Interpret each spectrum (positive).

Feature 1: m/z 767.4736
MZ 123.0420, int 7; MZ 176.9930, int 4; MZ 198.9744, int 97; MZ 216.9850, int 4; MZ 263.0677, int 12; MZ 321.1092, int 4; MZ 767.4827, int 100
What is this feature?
No confident match or formula. Retention 6.3 min.

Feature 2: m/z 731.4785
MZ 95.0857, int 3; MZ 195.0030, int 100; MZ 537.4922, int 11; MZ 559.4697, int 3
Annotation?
Ion C37H73NaO10P+, likely [M+Na]+ of C37H73O10P; structure open. Likely class: Glycerophospholipids. Retention 6.4 min.
Annotated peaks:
- 195.0030 C3H9NaO6P+

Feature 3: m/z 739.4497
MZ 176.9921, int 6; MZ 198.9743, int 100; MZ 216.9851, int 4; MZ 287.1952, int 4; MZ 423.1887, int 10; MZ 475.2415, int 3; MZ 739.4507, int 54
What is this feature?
No annotation. Retention 6.5 min.

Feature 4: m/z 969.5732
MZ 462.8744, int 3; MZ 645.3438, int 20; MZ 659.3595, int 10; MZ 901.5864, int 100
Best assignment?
No confident match or formula. Retention 6.6 min.

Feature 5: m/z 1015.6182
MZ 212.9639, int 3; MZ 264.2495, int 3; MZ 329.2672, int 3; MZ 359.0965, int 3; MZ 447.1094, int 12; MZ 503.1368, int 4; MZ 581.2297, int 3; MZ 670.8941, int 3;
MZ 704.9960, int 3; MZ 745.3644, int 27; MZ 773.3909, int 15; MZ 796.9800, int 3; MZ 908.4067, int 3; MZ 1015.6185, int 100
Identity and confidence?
Unknown. Retention 6.8 min.

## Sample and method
Source: Bacillus subtilis
Acquired on: Q-Exactive
Genotype: wild type
Dataset: SystemWide MS course MZmine-GNPS tutorial Test Data
Accession: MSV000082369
